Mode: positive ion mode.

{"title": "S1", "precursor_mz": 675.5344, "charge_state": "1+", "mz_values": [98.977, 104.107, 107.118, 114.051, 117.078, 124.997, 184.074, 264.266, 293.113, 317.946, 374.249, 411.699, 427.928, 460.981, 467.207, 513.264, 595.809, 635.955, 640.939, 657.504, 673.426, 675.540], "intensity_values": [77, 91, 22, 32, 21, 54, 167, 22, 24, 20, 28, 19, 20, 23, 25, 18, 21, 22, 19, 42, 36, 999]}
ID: [M+H]+ of SM 32:1;O2, C37H75N2O6P (rule-based lipid annotation). RT 8.4 min.
Assigned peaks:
- m/z 104.107 C5H14NO+
- m/z 184.074 C12H10NO+
- m/z 264.266 C18H34N+
- m/z 675.540 C37H76N2O6P+ precursor

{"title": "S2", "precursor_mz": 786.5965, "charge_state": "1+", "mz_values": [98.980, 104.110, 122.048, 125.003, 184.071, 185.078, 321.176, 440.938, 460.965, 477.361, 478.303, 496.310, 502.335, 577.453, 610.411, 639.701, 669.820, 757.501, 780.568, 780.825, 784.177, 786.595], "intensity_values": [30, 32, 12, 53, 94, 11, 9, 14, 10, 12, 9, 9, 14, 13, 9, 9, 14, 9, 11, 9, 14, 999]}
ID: Lipid: PC 36:2 (C44H84NO8P, [M+H]+). RT 8.5 min.
Assigned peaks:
- m/z 184.071 C5H15NO4P+
- m/z 786.595 C44H85NO8P+ precursor

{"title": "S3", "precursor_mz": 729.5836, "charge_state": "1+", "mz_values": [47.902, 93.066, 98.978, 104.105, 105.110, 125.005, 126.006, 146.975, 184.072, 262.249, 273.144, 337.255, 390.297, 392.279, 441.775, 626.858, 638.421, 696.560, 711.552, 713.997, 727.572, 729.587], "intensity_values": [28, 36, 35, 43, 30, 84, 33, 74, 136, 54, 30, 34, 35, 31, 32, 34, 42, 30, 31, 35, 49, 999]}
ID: Level 3: SM 36:2;O2 | C41H81N2O6P | [M+H]+. RT 8.7 min.
Assigned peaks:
- m/z 93.066 C2H9N2O2+
- m/z 104.105 C5H14NO+
- m/z 126.006 C4H2N2O3+•
- m/z 184.072 C5H15NO4P+
- m/z 390.297 C24H40NO3+
- m/z 711.552 C41H78NO6P+•
- m/z 729.587 C41H82N2O6P+ precursor

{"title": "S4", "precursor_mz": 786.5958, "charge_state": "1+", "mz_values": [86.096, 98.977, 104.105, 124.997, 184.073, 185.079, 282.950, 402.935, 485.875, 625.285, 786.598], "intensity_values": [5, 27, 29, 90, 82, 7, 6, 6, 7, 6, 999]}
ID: [M+H]+ of PC 36:2, C44H84NO8P (rule-based lipid annotation). RT 9.1 min.
Assigned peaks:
- m/z 86.096 C5H12N+
- m/z 184.073 C5H15NO4P+
- m/z 786.598 C44H85NO8P+ precursor

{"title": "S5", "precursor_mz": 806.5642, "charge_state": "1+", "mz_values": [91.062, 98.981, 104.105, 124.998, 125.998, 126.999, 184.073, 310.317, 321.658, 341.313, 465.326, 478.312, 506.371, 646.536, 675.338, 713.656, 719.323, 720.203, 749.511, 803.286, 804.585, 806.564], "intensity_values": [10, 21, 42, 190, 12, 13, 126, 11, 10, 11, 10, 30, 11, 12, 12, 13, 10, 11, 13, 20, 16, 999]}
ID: PC 38:6, C46H80NO8P, [M+H]+; phosphatidylcholine by its class-specific fragments. RT 9.3 min.
Assigned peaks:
- m/z 506.371 C30H53NO3P+
- m/z 646.536 C40H72NO5+
- m/z 749.511 C43H74O8P+ loss of C3H7N
- m/z 806.564 C46H81NO8P+ precursor

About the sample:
Organism: Homo sapiens
Instrument: micrOTOF-Q II
Study design: Metabolomics and lipidomics of cells infected with SARS-CoV-2 to find biomarkers of the inflammatory condition.
Method: HPLC-MS, micrOTOF-Q II
Study: Study on the metabolomics and lipidomics approach of cells infected by SARS-CoV-2 virus (Brazil)
Tags: mass spectrometry, metabolomics, lipidomics, SARS-CoV-2
